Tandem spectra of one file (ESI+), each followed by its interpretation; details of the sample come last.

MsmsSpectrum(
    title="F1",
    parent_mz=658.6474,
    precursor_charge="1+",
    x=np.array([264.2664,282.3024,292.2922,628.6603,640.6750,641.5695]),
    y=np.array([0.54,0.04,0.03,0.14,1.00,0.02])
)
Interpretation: Head-group and chain ions give ceramide: Cer 18:1;O2/26:1, C44H85NO3, [M+H-H2O]+. Observed at 66.6 min.

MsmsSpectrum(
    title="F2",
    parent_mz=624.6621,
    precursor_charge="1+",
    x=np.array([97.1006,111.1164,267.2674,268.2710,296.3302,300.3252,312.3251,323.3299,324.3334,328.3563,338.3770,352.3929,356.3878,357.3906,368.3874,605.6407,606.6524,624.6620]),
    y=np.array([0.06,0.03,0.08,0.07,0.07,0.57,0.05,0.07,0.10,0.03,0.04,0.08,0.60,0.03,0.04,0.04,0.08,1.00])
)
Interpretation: C41H86NO2+ fits the precursor and fragments; [M+H]+ of C41H85NO2. Structure not assigned. Observed at 66.8 min.
Peaks: 624.6620 C41H86NO2+ precursor | 606.6524 C41H84NO+ loss of H2O | 368.3874 C24H50NO+ | 356.3878 C23H50NO+ | 352.3929 C24H50N+ | 338.3770 C23H48N+ | 328.3563 C21H46NO+ | 323.3299 C22H43O+ | 312.3251 C20H42NO+ | 300.3252 C19H42NO+ | 296.3302 C20H42N+ | 267.2674 C18H35O+ | 111.1164 C8H15+ | 97.1006 C7H13+

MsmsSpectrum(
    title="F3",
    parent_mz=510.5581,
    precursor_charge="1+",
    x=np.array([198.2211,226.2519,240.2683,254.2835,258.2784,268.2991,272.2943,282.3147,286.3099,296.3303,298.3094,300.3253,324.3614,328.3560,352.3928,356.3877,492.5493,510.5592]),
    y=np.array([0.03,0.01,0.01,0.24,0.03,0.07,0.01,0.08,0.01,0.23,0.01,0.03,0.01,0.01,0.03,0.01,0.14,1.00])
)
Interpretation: Ion C34H72NO+, likely [M+H]+ of C34H71NO; structure open. Class: Organonitrogen compounds. Observed at 66.8 min.
Peaks: 510.5592 C34H72NO+ precursor | 492.5493 C34H70N+ loss of H2O | 356.3877 C23H50NO+ | 352.3928 C24H50N+ | 300.3253 C19H42NO+ | 296.3303 C20H42N+ | 282.3147 C19H40N+ | 268.2991 C18H38N+ | 258.2784 C16H36NO+ | 254.2835 C17H36N+ | 198.2211 C13H28N+

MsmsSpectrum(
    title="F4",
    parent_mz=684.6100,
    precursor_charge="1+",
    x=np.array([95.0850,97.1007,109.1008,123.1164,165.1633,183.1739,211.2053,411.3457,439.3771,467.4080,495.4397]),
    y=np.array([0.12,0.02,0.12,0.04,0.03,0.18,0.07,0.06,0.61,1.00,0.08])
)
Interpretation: Level 3: TG 38:0 | C41H78O6 | [M+NH4]+. Observed at 66.9 min.
Peaks: 495.4397 C31H59O4+ | 467.4080 C29H55O4+ | 439.3771 C27H51O4+ | 411.3457 C25H47O4+ | 211.2053 C14H27O+ | 183.1739 C12H23O+ | 123.1164 C9H15+ | 109.1008 C8H13+ | 95.0850 C7H11+

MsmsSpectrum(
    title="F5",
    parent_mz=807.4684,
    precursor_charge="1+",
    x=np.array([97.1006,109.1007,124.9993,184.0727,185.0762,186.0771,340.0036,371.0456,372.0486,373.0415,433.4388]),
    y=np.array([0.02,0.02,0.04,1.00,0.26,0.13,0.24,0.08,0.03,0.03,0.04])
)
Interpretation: Unassigned. Observed at 67.1 min.

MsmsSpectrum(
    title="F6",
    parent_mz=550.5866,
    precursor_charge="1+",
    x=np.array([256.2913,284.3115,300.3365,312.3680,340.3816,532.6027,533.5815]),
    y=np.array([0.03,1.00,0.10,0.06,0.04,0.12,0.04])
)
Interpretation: No annotation. Observed at 67.2 min.

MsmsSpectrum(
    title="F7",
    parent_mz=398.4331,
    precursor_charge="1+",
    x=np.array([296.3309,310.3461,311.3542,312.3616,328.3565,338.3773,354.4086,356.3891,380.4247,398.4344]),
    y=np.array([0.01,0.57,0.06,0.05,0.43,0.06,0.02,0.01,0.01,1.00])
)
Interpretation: The ion is C26H56NO+. Observed at 67.2 min.
Peaks: 398.4344 C26H56NO+ precursor | 338.3773 C23H48N+ loss of C3H8O | 328.3565 C21H46NO+ loss of C5H10 | 312.3616 C21H46N+ loss of C5H10O | 310.3461 C21H44N+ loss of C5H12O

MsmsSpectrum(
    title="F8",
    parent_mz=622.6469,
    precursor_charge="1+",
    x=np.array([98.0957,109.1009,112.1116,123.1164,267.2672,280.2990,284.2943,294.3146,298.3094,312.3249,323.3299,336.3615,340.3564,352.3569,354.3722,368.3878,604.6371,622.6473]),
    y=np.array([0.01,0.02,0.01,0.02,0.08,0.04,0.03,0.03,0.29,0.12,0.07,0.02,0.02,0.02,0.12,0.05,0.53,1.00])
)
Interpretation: Ion C41H84NO2+, likely [M+H]+ of C41H83NO2; structure open. Observed at 67.5 min.
Peaks: 622.6473 C41H84NO2+ precursor | 604.6371 C41H82NO+ loss of H2O | 368.3878 C24H50NO+ | 354.3722 C23H48NO+ | 323.3299 C22H43O+ | 312.3249 C20H42NO+ | 298.3094 C19H40NO+ | 294.3146 C20H40N+ | 284.2943 C18H38NO+ | 280.2990 C19H38N+ | 267.2672 C18H35O+

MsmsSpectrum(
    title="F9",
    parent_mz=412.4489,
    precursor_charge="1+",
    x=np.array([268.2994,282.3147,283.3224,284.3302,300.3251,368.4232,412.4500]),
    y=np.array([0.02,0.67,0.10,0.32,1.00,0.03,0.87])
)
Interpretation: Ion C27H58NO+, likely [M]+ of C27H58NO; structure open. Class: Organonitrogen compounds. Observed at 67.7 min.
Peaks: 412.4500 C27H58NO+ precursor | 300.3251 C19H42NO+ | 284.3302 C19H42N+ | 282.3147 C19H40N+

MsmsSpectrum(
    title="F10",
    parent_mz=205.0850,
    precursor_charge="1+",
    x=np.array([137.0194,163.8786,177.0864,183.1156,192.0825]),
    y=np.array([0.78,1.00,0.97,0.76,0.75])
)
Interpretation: No confident match or formula. Observed at 67.8 min.

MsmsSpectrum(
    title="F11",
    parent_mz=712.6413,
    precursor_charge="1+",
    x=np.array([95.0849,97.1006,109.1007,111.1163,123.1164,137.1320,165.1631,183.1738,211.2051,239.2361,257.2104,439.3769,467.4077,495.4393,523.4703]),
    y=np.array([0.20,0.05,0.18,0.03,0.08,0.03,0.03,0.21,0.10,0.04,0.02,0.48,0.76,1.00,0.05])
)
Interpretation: triacylglycerol; TG 40:0; C43H82O6; [M+NH4]+. Observed at 68.3 min.
Peaks: 523.4703 C33H63O4+ | 495.4393 C31H59O4+ | 467.4077 C29H55O4+ | 439.3769 C27H51O4+ | 239.2361 C16H31O+ | 211.2051 C14H27O+ | 183.1738 C12H23O+ | 123.1164 C9H15+ | 109.1007 C8H13+ | 97.1006 C7H13+ | 95.0849 C7H11+

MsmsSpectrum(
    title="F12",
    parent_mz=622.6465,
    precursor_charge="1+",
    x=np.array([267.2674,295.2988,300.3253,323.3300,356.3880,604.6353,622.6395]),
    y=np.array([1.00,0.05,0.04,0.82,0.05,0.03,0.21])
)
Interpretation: Ion formula probably C41H84NO2+. Observed at 68.6 min.
Peaks: 356.3880 C23H50NO+ | 323.3300 C22H43O+ | 295.2988 C20H39O+ | 267.2674 C18H35O+

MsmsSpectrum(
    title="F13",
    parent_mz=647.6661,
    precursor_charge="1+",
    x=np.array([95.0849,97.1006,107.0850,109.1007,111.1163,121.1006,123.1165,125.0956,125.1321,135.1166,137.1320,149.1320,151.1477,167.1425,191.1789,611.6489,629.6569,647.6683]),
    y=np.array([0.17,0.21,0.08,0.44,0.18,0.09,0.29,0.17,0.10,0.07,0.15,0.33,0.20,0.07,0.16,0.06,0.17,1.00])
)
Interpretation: Ion C44H87O2+, likely [M+H]+ of C44H86O2; structure open. Observed at 68.6 min.
Peaks: 647.6683 C44H87O2+ precursor | 629.6569 C44H85O+ loss of H2O | 611.6489 C44H83+ loss of 2 H2O | 191.1789 C14H23+ | 167.1425 C11H19O+ | 151.1477 C11H19+ | 149.1320 C11H17+ | 137.1320 C10H17+ | 135.1166 C10H15+ | 125.1321 C9H17+ | 125.0956 C8H13O+ | 123.1165 C9H15+ | 121.1006 C9H13+ | 111.1163 C8H15+ | 109.1007 C8H13+ | 107.0850 C8H11+ | 97.1006 C7H13+ | 95.0849 C7H11+

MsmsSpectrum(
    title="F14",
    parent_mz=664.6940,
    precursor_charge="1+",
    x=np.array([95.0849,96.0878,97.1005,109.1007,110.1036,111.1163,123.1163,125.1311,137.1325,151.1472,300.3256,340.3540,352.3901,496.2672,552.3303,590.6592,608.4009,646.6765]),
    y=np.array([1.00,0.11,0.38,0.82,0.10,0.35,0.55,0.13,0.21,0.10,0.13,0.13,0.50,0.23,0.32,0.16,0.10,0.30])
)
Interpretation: The ion is C44H90NO2+. Observed at 69.0 min.
Peaks: 590.6592 C41H84N+ loss of C3H6O2 | 300.3256 C19H42NO+ | 151.1472 C11H19+ | 137.1325 C10H17+ | 125.1311 C9H17+ | 123.1163 C9H15+ | 111.1163 C8H15+ | 109.1007 C8H13+ | 97.1005 C7H13+ | 95.0849 C7H11+

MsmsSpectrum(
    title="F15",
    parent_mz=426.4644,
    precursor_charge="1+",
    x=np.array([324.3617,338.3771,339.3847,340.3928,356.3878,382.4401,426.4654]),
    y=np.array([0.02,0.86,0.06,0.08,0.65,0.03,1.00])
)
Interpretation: The ion is C28H60NO+. Class: Organonitrogen compounds. Observed at 69.1 min.
Peaks: 426.4654 C28H60NO+ precursor | 356.3878 C23H50NO+ loss of C5H10 | 340.3928 C23H50N+ loss of C5H10O | 338.3771 C23H48N+ loss of C5H12O

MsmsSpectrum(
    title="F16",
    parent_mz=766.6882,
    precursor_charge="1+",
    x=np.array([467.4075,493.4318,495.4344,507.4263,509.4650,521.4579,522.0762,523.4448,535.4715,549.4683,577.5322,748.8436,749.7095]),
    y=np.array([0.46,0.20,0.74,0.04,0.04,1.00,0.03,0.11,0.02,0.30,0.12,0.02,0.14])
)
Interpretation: triacylglycerol; TG 44:1; C47H88O6; [M+NH4]+. Only the total of carbons and double bonds is known. Observed at 69.6 min.
Peaks: 467.4075 C29H55O4+

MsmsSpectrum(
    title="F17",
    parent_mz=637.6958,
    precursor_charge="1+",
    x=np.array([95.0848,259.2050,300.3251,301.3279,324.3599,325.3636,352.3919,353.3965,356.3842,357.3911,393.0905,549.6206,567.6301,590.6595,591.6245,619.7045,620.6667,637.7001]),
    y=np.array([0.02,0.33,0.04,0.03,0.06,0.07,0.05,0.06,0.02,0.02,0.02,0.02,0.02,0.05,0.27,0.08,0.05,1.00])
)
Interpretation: Not annotated. Observed at 69.8 min.

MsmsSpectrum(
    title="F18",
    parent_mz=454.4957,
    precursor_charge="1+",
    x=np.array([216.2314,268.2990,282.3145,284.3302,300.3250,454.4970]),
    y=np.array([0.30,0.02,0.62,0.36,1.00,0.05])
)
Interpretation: Ion C30H64NO+, likely [M]+ of C30H64NO; structure open. Observed at 69.9 min.
Peaks: 454.4970 C30H64NO+ precursor | 300.3250 C19H42NO+ | 284.3302 C19H42N+ | 282.3145 C19H40N+ | 216.2314 C13H30NO+

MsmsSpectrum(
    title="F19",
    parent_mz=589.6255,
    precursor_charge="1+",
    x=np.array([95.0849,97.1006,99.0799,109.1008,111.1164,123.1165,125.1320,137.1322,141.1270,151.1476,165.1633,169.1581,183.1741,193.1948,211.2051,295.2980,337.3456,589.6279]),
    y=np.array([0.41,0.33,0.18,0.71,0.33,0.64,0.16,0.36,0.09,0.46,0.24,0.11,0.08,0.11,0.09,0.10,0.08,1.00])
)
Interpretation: Ion formula probably C41H81O+. Observed at 70.0 min.
Peaks: 589.6279 C41H81O+ precursor | 337.3456 C23H45O+ | 295.2980 C20H39O+ | 211.2051 C14H27O+ | 193.1948 C14H25+ | 183.1741 C12H23O+ | 169.1581 C11H21O+ | 165.1633 C12H21+ | 151.1476 C11H19+ | 141.1270 C9H17O+ | 137.1322 C10H17+ | 125.1320 C9H17+ | 123.1165 C9H15+ | 111.1164 C8H15+ | 109.1008 C8H13+ | 99.0799 C6H11O+ | 97.1006 C7H13+ | 95.0849 C7H11+

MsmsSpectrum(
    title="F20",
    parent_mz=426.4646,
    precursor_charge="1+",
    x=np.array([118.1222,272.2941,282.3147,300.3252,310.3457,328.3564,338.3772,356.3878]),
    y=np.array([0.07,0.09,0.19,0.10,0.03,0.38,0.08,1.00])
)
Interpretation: The ion is C28H60NO+. Observed at 70.1 min.
Peaks: 356.3878 C23H50NO+ loss of C5H10 | 338.3772 C23H48N+ loss of C5H12O | 328.3564 C21H46NO+ loss of C7H14 | 300.3252 C19H42NO+ | 282.3147 C19H40N+ | 272.2941 C17H38NO+ | 118.1222 C6H16NO+

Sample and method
Organism: Homo sapiens
Acquired on: LTQ Orbitrap Velos
Study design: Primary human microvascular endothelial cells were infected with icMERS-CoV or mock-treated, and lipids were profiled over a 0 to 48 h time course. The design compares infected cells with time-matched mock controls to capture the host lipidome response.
Sample: time: 24 h; method: lipidomics, positive mode, HSS T3 column, LTQ Orbitrap Velos; extract: MPLEx chloroform phase (lipids); material: primary human microvascular endothelial cells; treatment: icMERS-CoV infection
Title: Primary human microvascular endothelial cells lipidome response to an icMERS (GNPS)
Tags: omics, lipidomics, MERS-CoV
Repository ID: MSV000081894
